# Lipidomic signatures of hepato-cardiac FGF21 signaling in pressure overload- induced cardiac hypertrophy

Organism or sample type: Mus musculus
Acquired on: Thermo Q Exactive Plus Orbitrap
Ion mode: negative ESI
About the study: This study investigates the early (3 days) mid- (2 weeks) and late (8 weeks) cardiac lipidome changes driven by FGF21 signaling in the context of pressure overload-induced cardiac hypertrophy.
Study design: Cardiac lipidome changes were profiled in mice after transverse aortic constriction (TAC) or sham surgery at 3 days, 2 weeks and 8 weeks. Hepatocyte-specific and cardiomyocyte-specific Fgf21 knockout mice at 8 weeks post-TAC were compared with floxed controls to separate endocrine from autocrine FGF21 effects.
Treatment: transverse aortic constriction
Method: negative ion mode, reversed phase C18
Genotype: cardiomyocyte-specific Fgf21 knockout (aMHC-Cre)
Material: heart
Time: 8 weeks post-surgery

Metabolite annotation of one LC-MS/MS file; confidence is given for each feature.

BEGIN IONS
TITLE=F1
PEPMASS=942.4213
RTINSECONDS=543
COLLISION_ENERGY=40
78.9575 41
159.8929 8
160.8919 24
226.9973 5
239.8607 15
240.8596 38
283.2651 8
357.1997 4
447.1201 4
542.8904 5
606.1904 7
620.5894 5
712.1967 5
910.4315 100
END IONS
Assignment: No annotation.

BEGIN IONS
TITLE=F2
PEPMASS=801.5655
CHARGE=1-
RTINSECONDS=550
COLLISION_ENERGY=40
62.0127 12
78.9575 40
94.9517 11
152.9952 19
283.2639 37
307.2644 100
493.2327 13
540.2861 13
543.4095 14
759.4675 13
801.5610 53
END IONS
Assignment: Fragments are those of a phosphatidylglycerol (or its isomer BMP). Mass fits PG 18:0_20:2, C44H83O10P, as [M-H]-. Double-bond positions are not determined.
Peak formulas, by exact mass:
  801.5610 = C44H82O10P- precursor
  307.2644 = C20H35O2-
  283.2639 = C18H35O2-
  152.9952 = C3H6O5P-

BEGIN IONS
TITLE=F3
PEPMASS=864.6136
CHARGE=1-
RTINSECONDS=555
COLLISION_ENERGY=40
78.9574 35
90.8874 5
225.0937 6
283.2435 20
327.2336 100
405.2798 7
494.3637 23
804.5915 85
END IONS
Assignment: [M+HCOO]- of PC O-40:6, C48H86NO7P. Estimated probability 0.97.
Peak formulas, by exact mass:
  804.5915 = C47H83NO7P- (loss of C2H4O2)
  494.3637 = C32H48NO3-
  405.2798 = C28H37O2-
  327.2336 = C22H31O2-
  283.2435 = C21H31-

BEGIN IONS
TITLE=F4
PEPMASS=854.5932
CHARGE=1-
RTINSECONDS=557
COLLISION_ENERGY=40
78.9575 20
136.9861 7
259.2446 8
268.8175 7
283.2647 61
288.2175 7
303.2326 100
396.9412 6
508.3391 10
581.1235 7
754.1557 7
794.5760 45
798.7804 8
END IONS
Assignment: [M+HCOO]- of PC 38:4, C46H84NO8P. Estimated probability 0.96.
Peak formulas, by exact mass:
  508.3391 = C25H51NO7P-
  303.2326 = C20H31O2-
  288.2175 = C15H30NO4-
  283.2647 = C18H35O2-

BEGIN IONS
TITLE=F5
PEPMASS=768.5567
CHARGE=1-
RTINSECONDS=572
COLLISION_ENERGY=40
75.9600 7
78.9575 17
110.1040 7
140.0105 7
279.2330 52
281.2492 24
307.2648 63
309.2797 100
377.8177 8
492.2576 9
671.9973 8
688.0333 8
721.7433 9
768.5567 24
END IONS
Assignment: [M-H]- of PE 38:3, C43H80NO8P (rule-based lipid annotation).
Peak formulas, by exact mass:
  768.5567 = C43H79NO8P- precursor
  309.2797 = C20H37O2-
  307.2648 = C20H35O2-
  281.2492 = C18H33O2-
  279.2330 = C18H31O2-

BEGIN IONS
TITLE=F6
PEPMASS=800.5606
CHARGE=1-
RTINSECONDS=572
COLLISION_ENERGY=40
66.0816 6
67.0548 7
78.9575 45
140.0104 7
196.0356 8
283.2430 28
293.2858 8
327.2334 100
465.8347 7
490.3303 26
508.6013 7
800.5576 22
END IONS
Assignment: C47H79NO7P-; most likely C47H80NO7P as [M-H]-. No structure assigned. Class: Glycerophospholipids. Estimated probability 0.95.
Peak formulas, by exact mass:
  800.5576 = C47H79NO7P- precursor
  490.3303 = C25H49NO6P-
  327.2334 = C22H31O2-
  283.2430 = C21H31-
  67.0548 = C5H7-

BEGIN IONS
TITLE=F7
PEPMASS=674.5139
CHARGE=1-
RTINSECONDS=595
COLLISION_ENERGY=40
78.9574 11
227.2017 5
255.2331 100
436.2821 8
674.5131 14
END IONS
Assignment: C37H73NO7P-; most likely C37H74NO7P as [M-H]-. No structure assigned. Class: Glycerophospholipids. Estimated probability 0.94.
Peak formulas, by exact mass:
  674.5131 = C37H73NO7P- precursor
  436.2821 = C21H43NO6P-
  255.2331 = C16H31O2-
  227.2017 = C14H27O2-

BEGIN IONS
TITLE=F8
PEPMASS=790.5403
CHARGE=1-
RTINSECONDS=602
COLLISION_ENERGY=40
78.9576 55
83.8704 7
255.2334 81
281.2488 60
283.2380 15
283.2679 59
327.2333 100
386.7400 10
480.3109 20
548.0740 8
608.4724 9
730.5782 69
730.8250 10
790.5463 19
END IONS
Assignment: C45H77NO8P-; most likely C45H78NO8P as [M-H]-. No structure assigned. Class: Glycerophospholipids. Estimated probability 0.98.
Peak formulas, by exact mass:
  790.5463 = C45H77NO8P- precursor
  480.3109 = C30H42NO4-
  327.2333 = C22H31O2-
  281.2488 = C18H33O2-
  255.2334 = C16H31O2-

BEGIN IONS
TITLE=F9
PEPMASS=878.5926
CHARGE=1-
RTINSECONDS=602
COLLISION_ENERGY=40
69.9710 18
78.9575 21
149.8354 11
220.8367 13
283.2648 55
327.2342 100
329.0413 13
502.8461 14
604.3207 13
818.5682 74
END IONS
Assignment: Fragments are those of a phosphatidylcholine. Mass fits PC 18:0_22:6, C48H84NO8P, as [M+HCOO]-.
Peak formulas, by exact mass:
  818.5682 = C47H81NO8P- (loss of C2H4O2)
  283.2648 = C18H35O2-

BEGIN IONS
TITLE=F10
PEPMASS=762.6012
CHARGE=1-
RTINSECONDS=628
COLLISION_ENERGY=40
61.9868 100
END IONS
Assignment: No confident match or formula.

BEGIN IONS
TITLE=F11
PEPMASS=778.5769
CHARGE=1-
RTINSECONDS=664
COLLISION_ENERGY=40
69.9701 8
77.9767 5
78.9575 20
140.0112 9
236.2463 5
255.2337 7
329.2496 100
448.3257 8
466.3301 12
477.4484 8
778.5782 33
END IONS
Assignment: C45H81NO7P-; most likely C45H82NO7P as [M-H]-. No structure assigned. Class: Glycerophospholipids. Estimated probability 0.98.
Peak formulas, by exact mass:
  778.5782 = C45H81NO7P- precursor
  466.3301 = C23H49NO6P-
  140.0112 = C2H7NO4P-

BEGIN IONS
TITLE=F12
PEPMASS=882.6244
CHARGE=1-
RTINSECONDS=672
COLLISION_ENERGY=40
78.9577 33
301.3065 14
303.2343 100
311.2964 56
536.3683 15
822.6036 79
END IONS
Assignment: Head-group and chain ions give phosphatidylcholine: PC 20:0_20:4, C48H88NO8P, [M+HCOO]-. Chain lengths come from the fragments; sn-positions and double-bond positions are open.

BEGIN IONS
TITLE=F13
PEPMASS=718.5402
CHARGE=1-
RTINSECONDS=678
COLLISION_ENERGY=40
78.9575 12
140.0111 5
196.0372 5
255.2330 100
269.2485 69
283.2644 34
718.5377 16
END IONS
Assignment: Lipid: PE 34:0 (C39H78NO8P, [M-H]-).
Peak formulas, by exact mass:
  718.5377 = C39H77NO8P- precursor
  283.2644 = C18H35O2-
  269.2485 = C17H33O2-
  255.2330 = C16H31O2-
  196.0372 = C5H11NO5P-
  140.0111 = C2H7NO4P-

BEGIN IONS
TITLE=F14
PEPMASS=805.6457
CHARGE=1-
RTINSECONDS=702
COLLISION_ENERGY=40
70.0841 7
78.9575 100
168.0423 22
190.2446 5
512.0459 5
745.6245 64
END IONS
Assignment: Fragments are those of a sphingomyelin. Mass fits SM 38:0;O2, C43H89N2O6P, as [M+HCOO]-.
Peak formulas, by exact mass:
  168.0423 = C4H11NO4P-

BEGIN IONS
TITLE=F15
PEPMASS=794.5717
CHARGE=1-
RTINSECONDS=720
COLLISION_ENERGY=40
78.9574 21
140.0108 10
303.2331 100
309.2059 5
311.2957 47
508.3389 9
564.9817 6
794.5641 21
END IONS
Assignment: Lipid: PE 20:0_20:4 (C45H82NO8P, [M-H]-).
Peak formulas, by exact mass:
  794.5641 = C45H81NO8P- precursor
  508.3389 = C25H51NO7P-
  311.2957 = C20H39O2-
  309.2059 = C18H29O4-
  303.2331 = C20H31O2-
  140.0108 = C2H7NO4P-

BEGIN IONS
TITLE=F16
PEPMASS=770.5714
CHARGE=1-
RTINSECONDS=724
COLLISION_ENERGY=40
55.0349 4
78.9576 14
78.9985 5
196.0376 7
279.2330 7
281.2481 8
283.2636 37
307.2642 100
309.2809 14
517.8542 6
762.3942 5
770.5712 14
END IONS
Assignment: [M-H]- of PE 18:0_20:2, C43H82NO8P (rule-based lipid annotation).
Peak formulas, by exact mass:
  770.5712 = C43H81NO8P- precursor
  307.2642 = C20H35O2-
  283.2636 = C18H35O2-
  281.2481 = C18H33O2-
  279.2330 = C18H31O2-
  196.0376 = C5H11NO5P-

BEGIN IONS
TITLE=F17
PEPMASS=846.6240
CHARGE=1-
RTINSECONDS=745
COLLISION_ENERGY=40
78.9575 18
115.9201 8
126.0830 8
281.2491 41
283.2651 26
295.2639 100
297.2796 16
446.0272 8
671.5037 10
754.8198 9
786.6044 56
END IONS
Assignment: Fragments are those of a phosphatidylcholine. Mass fits PC 37:1, C45H88NO8P, as [M+HCOO]-.
Peak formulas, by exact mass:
  297.2796 = C19H37O2-
  295.2639 = C19H35O2-
  281.2491 = C18H33O2-

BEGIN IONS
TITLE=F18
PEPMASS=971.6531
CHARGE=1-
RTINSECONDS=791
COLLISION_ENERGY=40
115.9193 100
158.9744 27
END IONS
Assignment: Unassigned.

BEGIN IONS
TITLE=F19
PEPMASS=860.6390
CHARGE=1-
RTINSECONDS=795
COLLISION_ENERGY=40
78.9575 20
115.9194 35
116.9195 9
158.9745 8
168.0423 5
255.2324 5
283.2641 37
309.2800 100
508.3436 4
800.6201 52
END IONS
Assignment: Fragments are those of a phosphatidylcholine. Mass fits PC 18:0_20:1, C46H90NO8P, as [M+HCOO]-.
Peak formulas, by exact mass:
  309.2800 = C20H37O2-
  283.2641 = C18H35O2-
  255.2324 = C16H31O2-
  168.0423 = C4H11NO4P-

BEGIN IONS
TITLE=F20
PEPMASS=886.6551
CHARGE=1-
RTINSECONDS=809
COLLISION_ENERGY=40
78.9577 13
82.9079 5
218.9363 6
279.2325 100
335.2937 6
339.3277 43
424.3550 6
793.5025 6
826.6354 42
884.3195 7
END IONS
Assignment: [M+HCOO]- of PC 18:2_22:0, C48H92NO8P (rule-based lipid annotation). Chain lengths come from the fragments; sn-positions and double-bond positions are open.
Peak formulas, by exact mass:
  424.3550 = C22H51NO4P-
  279.2325 = C18H31O2-

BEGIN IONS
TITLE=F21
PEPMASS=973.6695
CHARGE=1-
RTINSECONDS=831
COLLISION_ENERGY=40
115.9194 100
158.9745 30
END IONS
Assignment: No confident match or formula.

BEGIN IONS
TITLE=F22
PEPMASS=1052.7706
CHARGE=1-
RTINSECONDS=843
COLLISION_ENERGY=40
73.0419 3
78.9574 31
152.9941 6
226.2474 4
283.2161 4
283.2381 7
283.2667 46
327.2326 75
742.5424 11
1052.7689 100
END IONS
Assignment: C63H107NO9P-; most likely C63H108NO9P as [M-H]-. No structure assigned. Class: Glycerophospholipids. Estimated probability 0.90.
Peak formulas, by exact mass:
  1052.7689 = C63H107NO9P- precursor
  742.5424 = C48H72NO5-
  327.2326 = C22H31O2-
Ranked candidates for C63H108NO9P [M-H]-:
  CCC=CCC=CCC=CCC=CCC=CCC=CCCC(=O)OC(COC(=O)CCCCCCCCCCCCCCCCC)COP(=O)(O)OCCNC(=O)CCCCCCCC=CCC=CCCCCC 49%
  CCC=CCC=CCC=CCC=CCC=CCC=CCCC(=O)OCC(COP(=O)(O)OCCNC(=O)CCCCCCCC=CCC=CCCCCC)OC(=O)CCCCCCCCCCCCCCCCC 19%
  CCC=CCC=CCC=CCC=CCC=CCC=CCCC(=O)OC(COC(=O)CCCCCCCCCC=CCC=CCCCCC)COP(=O)(O)OCCNC(=O)CCCCCCCCCCCCCCC 4%
  not listed 28%

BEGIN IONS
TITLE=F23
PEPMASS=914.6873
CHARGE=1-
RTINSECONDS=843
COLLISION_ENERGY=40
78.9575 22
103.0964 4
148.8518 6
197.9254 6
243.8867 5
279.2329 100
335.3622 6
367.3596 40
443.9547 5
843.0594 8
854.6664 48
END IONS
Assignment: [M+HCOO]- of PC 18:2_24:0, C50H96NO8P (rule-based lipid annotation). Chain lengths come from the fragments; sn-positions and double-bond positions are open.
Peak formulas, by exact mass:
  279.2329 = C18H31O2-

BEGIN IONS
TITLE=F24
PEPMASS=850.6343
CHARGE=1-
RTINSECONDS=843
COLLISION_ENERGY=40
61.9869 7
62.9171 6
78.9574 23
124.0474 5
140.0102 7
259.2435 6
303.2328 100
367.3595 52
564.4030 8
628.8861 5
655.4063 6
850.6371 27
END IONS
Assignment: C49H89NO8P-; most likely C49H90NO8P as [M-H]-. No structure assigned. Class: Glycerophospholipids. Estimated probability 0.98.
Peak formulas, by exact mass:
  850.6371 = C49H89NO8P- precursor
  564.4030 = C29H59NO7P-
  303.2328 = C20H31O2-
  259.2435 = C19H31-

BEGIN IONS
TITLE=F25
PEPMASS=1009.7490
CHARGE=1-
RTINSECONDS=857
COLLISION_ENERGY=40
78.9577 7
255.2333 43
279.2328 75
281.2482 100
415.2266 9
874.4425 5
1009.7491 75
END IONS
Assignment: C58H106O11P-; most likely C58H107O11P as [M-H]-. No structure assigned. Estimated probability 0.96.
Peak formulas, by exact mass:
  1009.7491 = C58H106O11P- precursor
  415.2266 = C28H31O3-
  281.2482 = C18H33O2-
  279.2328 = C18H31O2-
  255.2333 = C16H31O2-
Ranked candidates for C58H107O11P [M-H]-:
  CCCCCC=CCC=CCCCCCCCC(=O)OC(COC(=O)CCCCCCCC=CCCCCCCCC)COP(=O)(O)OCC(CO)OC(=O)CCCCCCCCCCCCCCC 30%
  CCCCCC=CCC=CCCCCCCCC(=O)OC(CO)COP(=O)(O)OCC(COC(=O)CCCCCCCCCCCCCCC)OC(=O)CCCCCCCC=CCCCCCCCC (in silico) 7%
  not listed 63%
